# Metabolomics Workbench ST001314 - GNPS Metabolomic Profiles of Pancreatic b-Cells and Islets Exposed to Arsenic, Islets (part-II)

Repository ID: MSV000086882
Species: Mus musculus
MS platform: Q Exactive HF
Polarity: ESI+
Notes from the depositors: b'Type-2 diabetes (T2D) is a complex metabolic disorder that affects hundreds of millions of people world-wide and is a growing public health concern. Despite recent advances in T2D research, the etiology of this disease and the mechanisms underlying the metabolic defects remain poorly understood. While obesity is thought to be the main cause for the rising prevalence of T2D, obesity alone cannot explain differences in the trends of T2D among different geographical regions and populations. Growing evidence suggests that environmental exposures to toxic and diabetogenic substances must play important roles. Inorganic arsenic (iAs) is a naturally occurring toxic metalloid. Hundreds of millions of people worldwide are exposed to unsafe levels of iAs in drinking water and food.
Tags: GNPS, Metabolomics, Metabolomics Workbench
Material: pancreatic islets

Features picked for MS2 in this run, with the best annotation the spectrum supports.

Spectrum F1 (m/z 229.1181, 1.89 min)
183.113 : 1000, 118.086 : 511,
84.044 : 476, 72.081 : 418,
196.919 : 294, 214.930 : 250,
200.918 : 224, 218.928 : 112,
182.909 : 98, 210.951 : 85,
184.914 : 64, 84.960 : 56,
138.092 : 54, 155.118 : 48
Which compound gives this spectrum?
Likely formula C10H16N2O4 ([M+H]+, ion C10H17N2O4+). Class: Carboxylic acids and derivatives. Estimated probability 0.92.
Peak formulas, by exact mass: 183.113 C9H15N2O2+ (CH2O2 lost); 155.118 C8H15N2O+ (C2H2O3 lost); 138.092 C8H12NO+ (C2H5NO3 lost); 118.086 C5H12NO2+ (C5H5NO2 lost); 84.044 C4H6NO+ (C6H11NO3 lost); 72.081 C4H10N+ (C6H7NO4 lost)
Ranked candidates: 18% Pyroglutamylvaline, CC(C)C(NC(=O)C1CCC(=O)N1)C(=O)O as [M+H]+; 5% H-glu-val-oh, CC(C)C(NC(=O)C(N)CCC(=O)O)C(=O)O as [M+H-H2O]+; 77% something else

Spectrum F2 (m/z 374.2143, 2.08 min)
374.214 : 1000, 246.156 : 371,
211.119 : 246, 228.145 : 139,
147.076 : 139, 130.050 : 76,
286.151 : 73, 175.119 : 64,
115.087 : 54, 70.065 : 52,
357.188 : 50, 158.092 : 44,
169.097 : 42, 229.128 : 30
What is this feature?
Likely formula C14H27N7O5 ([M+H]+, ion C14H28N7O5+). Class: Polypeptides. Estimated probability 1.00.
Peak formulas, by exact mass: 374.214 C14H28N7O5+ precursor; 357.188 C14H25N6O5+ (NH3 lost); 286.151 C11H20N5O4+ (C3H8N2O lost); 246.156 C9H20N5O3+ (C5H8N2O2 lost); 228.145 C9H18N5O2+ (C5H10N2O3 lost); 211.119 C9H15N4O2+ (C5H13N3O3 lost); 175.119 C6H15N4O2+ (C8H13N3O3 lost); 169.097 C8H13N2O2+; 158.092 C6H12N3O2+; 147.076 C5H11N2O3+; 130.050 C5H8NO3+; 115.087 C5H11N2O+; 70.065 C4H8N+
Ranked candidates for C14H27N7O5 [M+H]+: 43% Ala-Arg-Gln, CC(N)C(=O)NC(CCCN=C(N)N)C(=O)NC(CCC(N)=O)C(=O)O; 57% something else

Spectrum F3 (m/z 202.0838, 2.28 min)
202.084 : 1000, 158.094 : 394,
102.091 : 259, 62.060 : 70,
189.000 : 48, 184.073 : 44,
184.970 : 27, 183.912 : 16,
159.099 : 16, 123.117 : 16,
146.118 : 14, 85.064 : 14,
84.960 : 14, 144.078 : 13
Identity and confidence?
Likely formula C10H13NO2 ([M+Na]+, ion C10H13NNaO2+). Estimated probability 0.93.
Peak formulas, by exact mass: 202.084 C10H13NNaO2+ precursor; 184.073 C10H11NNaO+ (H2O lost); 158.094 C9H13NNa+ (CO2 lost); 62.060 C2H8NO+ (C8H5NaO lost)

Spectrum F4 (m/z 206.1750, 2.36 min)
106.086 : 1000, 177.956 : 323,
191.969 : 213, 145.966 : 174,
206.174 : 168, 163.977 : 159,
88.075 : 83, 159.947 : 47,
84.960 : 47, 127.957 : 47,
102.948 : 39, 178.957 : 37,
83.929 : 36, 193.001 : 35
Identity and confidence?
Likely formula C10H23NO3 ([M+H]+, ion C10H24NO3+). Estimated probability 0.95.
Peak formulas, by exact mass: 206.174 C10H24NO3+ precursor; 106.086 C4H12NO2+ (C6H12O lost); 88.075 C4H10NO+ (C6H14O2 lost)
Ranked candidates for C10H23NO3 [M+H]+: 18% 2-[bis(2-hydroxyethyl)amino]-2-ethylbutan-1-ol, CCC(CC)(CO)N(CCO)CCO; 6% 1-[bis(2-hydroxyethyl)amino]hexan-1-ol, CCCCCC(O)N(CCO)CCO; 4% CC(O)CC(C)(C)N(CCO)CCO (in silico); 72% something else

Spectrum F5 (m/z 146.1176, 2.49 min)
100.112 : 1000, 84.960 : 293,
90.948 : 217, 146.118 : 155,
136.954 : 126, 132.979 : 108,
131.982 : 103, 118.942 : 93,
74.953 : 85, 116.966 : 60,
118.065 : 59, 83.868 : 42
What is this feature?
Composition C7H16NO2+; not identified further. Class: Carboxylic acids and derivatives. Estimated probability 0.97.
Peak formulas, by exact mass: 146.118 C7H16NO2+ precursor; 100.112 C6H14N+ (CH2O2 lost)
